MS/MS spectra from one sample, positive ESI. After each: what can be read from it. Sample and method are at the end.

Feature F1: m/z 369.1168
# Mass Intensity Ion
1 85.027 8
2 91.054 55 C7H7+
3 97.027 16 C5H5O2+
4 103.041 4
5 113.023 6 C5H5O3+
6 119.046 2
7 127.040 2
8 128.987 2
9 129.052 2
10 131.032 8
11 137.059 3 C8H9O2+
12 141.018 16 C6H5O4+
13 146.035 2
14 159.028 13 C6H7O5+
15 159.065 2
16 169.052 4
17 171.069 2
18 177.059 5
19 187.056 4
20 193.085 48 C11H13O3+ loss of C6H8O6
21 193.113 2
22 194.088 3
23 197.047 3
24 207.065 5 C11H11O4+ loss of C6H10O5
25 215.055 12 C9H11O6+ loss of C8H10O3
26 233.059 3 C16H9O2+ loss of CH12O7
27 235.095 14 C13H15O4+ loss of C4H6O5
28 277.107 4 C15H17O5+ loss of C2H4O4
29 305.101 4 C16H17O6+ loss of CH2O2 + H2O
30 333.055 2
31 333.094 8 C17H17O7+ loss of 2 H2O
32 334.092 3
33 348.112 2
34 351.110 3
35 367.153 2
36 369.117 100 C17H21O9+ precursor
Assignment: The ion is C17H21O9+. Class: Organooxygen compounds. Estimated probability 0.99. RT = 2.2 min

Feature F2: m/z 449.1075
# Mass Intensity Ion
1 85.029 12 C4H5O2+
2 121.061 8
3 121.096 5
4 127.040 5 C6H7O3+
5 134.063 6
6 147.113 7
7 161.011 5
8 166.086 11
9 167.109 6
10 182.083 9
11 197.126 7
12 269.216 7
13 271.058 6 C15H11O5+ loss of C6H10O6
14 299.051 26
15 300.064 16
16 301.066 13
17 311.053 11 C17H11O6+ loss of C4H10O5
18 311.151 10
19 313.070 17 C17H13O6+ loss of C4H8O5
20 314.088 10
21 329.063 56 C17H13O7+ loss of C4H8O4
22 330.069 21
23 341.056 12
24 343.088 8
25 352.109 6
26 353.061 16
27 359.083 9
28 365.068 7 C20H13O7+ loss of CH8O4
29 368.085 8
30 383.076 10 C20H15O8+ loss of CH6O3
31 395.078 22 C21H15O8+ loss of 3 H2O
32 403.122 6
33 413.085 31 C21H17O9+ loss of 2 H2O
34 431.098 24 C21H19O10+ loss of H2O
35 447.188 7
36 449.108 100 C21H21O11+ precursor
Assignment: The ion is C21H21O11+. Estimated probability 1.00. RT = 2.3 min

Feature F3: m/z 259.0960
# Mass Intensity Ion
1 81.069 3 C6H9+ loss of C9H6O4
2 93.065 2
3 99.048 3
4 115.029 2
5 119.085 2 C9H11+ loss of C6H4O4
6 128.017 2
7 128.958 2
8 156.035 2
9 166.091 2
10 167.016 2
11 172.082 2
12 173.054 3
13 177.006 3
14 182.069 2
15 189.055 8 C11H9O3+ loss of C4H6O
16 200.065 2
17 203.106 3 C13H15O2+ loss of C2O2
18 204.090 2
19 205.049 9 C11H9O4+ loss of C4H6
20 206.050 3
21 217.050 13 C12H9O4+ loss of C3H6
22 223.065 2
23 226.065 4
24 227.070 5 C14H11O3+ loss of CH4O
25 229.047 33 C13H9O4+ loss of C2H6
26 230.049 2
27 231.065 3 C13H11O4+ loss of C2H4
28 237.020 3
29 238.079 4
30 241.105 2
31 241.134 3
32 243.061 3
33 243.091 4
34 244.077 3
35 246.070 3
36 259.095 100 C15H15O4+ precursor
Assignment: The ion is C15H15O4+. Possibly formed in the source. Estimated probability 0.99. RT = 2.3 min

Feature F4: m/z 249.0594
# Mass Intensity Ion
1 81.031 16
2 85.027 42 C4H5O2+ loss of C5H8O6
3 86.991 3
4 87.007 13 C3H3O3+ loss of C6H10O5
5 97.027 15 C5H5O2+ loss of C4H8O6
6 99.044 21 C5H7O2+ loss of C4H6O6
7 105.015 19
8 109.029 17 C6H5O2+ loss of C3H8O6
9 120.080 8
10 127.011 3
11 127.039 100 C6H7O3+ loss of C3H6O5
12 129.023 4
13 145.051 35 C6H9O4+ loss of C3H4O4
14 147.026 12
15 158.982 4
16 159.029 19 C6H7O5+ loss of C3H6O3
17 162.011 3
18 172.080 3
19 178.055 3
20 183.014 4
21 187.022 5 C7H7O6+ loss of C2H6O2
22 189.036 11
23 206.083 4
24 213.038 4 C9H9O6+ loss of 2 H2O
25 220.105 3
26 231.050 20 C9H11O7+ loss of H2O
27 232.053 5
28 233.059 3
29 237.025 4
30 237.060 3
31 239.062 3
Assignment: The ion is C9H13O8+. Possibly formed in the source. Estimated probability 0.99. RT = 2.2 min

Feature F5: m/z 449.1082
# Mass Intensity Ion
1 85.064 7 C5H9O+
2 121.099 15
3 127.038 8 C6H7O3+
4 138.092 7
5 149.092 8
6 152.076 7
7 167.105 9
8 180.064 7
9 199.132 11
10 217.045 6
11 237.025 8 C7H9O9+
12 271.062 14 C15H11O5+ loss of C6H10O6
13 285.134 7
14 299.017 8
15 299.056 50 C16H11O6+ loss of C5H10O5
16 300.059 33
17 301.062 7
18 311.145 10
19 313.066 13
20 325.069 9 C18H13O6+ loss of C3H8O5
21 329.066 64 C17H13O7+ loss of C4H8O4
22 330.069 30
23 339.084 12 C19H15O6+ loss of C2H6O5
24 349.059 7
25 353.067 16 C19H13O7+ loss of C2H8O4
26 359.083 8
27 365.062 8 C20H13O7+ loss of CH8O4
28 367.078 9 C20H15O7+ loss of CH6O4
29 383.085 8
30 395.076 14 C21H15O8+ loss of 3 H2O
31 413.079 21
32 414.090 11
33 431.049 7
34 431.097 15 C21H19O10+ loss of H2O
35 432.094 13
36 449.108 100 C21H21O11+ precursor
Assignment: The ion is C21H21O11+. Estimated probability 1.00. RT = 2.3 min

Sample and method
Source: Citrus sinensis
Mass spectrometer: maXis 4G
Preparation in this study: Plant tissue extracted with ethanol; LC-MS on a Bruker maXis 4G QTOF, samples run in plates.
Genotype: rootstock: Swingle
Hlb disease rating: 3
Strain: Valencia
Material: Budwood
Project: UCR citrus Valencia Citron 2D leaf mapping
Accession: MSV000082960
